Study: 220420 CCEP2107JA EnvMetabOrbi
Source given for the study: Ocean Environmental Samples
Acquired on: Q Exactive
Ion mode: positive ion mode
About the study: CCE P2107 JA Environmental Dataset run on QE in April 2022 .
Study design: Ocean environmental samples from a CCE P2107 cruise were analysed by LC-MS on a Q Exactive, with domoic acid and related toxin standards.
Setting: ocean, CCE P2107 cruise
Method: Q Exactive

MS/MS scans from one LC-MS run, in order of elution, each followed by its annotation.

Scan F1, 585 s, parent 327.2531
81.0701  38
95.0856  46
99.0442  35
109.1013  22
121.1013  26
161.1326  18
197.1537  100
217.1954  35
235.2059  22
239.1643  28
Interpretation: Ion formula C19H35O4+; adduct and structure open. Possibly formed in the source. Estimated probability 1.00.
Assigned peaks: 81.0701 = C6H9+; 95.0856 = C7H11+; 99.0442 = C5H7O2+; 109.1013 = C8H13+; 161.1326 = C12H17+; 197.1537 = C12H21O2+; 217.1954 = C16H25+; 235.2059 = C16H27O+ (C3H8O3 lost); 239.1643 = C14H23O3+ (C5H12O lost)

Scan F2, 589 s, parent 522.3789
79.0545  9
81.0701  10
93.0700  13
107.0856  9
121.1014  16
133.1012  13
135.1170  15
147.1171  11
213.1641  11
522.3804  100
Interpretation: Level 3: LDGTS 20:4 | C30H51NO6 | [M+H]+.
Assigned peaks: 79.0545 = C6H7+; 81.0701 = C6H9+; 93.0700 = C7H9+; 107.0856 = C8H11+; 135.1170 = C10H15+; 147.1171 = C11H15+; 213.1641 = C16H21+; 522.3804 = precursor

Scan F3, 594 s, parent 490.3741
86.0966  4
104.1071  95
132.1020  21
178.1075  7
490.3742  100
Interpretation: Ion formula C26H52NO7+; adduct and structure open. Estimated probability 0.99.
Assigned peaks: 104.1071 = C5H14NO+; 132.1020 = C6H14NO2+; 178.1075 = C7H16NO4+; 490.3742 = precursor

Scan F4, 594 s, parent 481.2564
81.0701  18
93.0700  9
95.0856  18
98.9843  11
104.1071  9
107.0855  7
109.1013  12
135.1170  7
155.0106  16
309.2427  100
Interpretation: [M+H]+ of LPG 16:2, C22H41O9P. Estimated probability 0.91.
Assigned peaks: 81.0701 = C6H9+; 93.0700 = C7H9+; 95.0856 = C7H11+; 98.9843 = H4O4P+; 107.0855 = C8H11+; 109.1013 = C8H13+; 135.1170 = C10H15+; 155.0106 = C3H8O5P+; 309.2427 = C19H33O3+

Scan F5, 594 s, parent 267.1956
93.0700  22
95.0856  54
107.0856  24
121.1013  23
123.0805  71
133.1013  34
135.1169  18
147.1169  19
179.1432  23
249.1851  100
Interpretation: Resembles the [M+H-2H2O]+ spectrum of FA 18:2;O3 (m/z 293.2111); the precursor differs by -C2H2. Ion formula C16H27O3+. The link is tentative.
Assigned peaks: 93.0700 = C7H9+; 95.0856 = C7H11+; 107.0856 = C8H11+; 123.0805 = C8H11O+; 135.1169 = C10H15+; 147.1169 = C11H15+; 249.1851 = C16H25O2+ (H2O lost)
